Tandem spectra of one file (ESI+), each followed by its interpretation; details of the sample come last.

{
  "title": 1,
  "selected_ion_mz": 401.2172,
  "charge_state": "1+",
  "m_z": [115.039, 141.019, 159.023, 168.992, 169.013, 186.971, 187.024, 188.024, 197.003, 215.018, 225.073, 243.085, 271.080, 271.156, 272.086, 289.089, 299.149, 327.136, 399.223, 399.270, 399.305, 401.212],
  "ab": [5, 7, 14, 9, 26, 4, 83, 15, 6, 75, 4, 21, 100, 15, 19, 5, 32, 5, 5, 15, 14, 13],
  "annotation": ["C5H7O3+", "C6H5O4+", "", "", "C7H5O5+", "", "C7H7O6+", "", "", "C8H7O7+", "", "C11H15O6+", "C12H15O7+", "C14H23O5+", "", "C12H17O8+", "C15H23O6+", "", "", "", "", "C20H33O8+ precursor"]
}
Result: C20H33O8+; most likely C20H32O8 as [M+H]+. No structure assigned. Likely class: Carboxylic acids and derivatives. Retention time: 6.3 min.

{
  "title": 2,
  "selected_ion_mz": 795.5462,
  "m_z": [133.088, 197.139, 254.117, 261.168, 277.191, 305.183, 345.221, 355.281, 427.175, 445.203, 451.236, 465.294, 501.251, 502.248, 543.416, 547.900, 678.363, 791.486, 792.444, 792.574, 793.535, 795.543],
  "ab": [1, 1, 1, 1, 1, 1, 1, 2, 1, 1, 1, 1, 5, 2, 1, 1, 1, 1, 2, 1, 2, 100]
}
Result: No annotation. Retention time: 6.7 min.

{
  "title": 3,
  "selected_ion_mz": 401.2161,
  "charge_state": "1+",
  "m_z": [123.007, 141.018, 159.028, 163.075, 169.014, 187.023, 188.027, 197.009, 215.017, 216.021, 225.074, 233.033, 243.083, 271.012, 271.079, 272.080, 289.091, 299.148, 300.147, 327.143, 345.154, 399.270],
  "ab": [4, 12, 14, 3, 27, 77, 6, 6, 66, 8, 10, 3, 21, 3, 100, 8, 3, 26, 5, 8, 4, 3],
  "annotation": ["", "C6H5O4+", "C6H7O5+", "", "C7H5O5+", "C7H7O6+", "", "C8H5O6+", "C8H7O7+", "", "C11H13O5+", "", "", "", "C12H15O7+", "", "", "C15H23O6+", "", "C16H23O7+", "", ""]
}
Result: C20H33O8+; most likely C20H32O8 as [M+H]+. No structure assigned. Likely class: Carboxylic acids and derivatives. Retention time: 6.3 min.

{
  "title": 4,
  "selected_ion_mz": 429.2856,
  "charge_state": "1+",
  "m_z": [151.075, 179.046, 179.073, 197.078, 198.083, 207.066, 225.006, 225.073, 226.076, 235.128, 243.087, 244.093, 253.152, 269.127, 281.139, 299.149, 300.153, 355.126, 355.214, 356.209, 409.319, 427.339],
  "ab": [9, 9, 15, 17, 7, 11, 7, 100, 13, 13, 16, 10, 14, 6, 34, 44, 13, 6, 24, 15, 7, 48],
  "annotation": ["C9H11O2+", "", "", "", "", "C11H11O4+", "", "C11H13O5+", "", "", "C11H15O6+", "", "", "", "", "C15H23O6+", "", "", "C19H31O6+", "", "", ""]
}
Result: C23H41O7+; most likely C23H40O7 as [M+H]+. No structure assigned. Retention time: 7.1 min.

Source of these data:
Source given for the study: environmental samples
MS platform: maXis
Study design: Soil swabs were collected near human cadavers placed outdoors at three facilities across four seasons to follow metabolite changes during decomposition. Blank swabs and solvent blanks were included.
Treatment: cadaver decomposition
Setting: temperate forest facility
Method: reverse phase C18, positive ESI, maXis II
Material: soil swab near human cadaver
Data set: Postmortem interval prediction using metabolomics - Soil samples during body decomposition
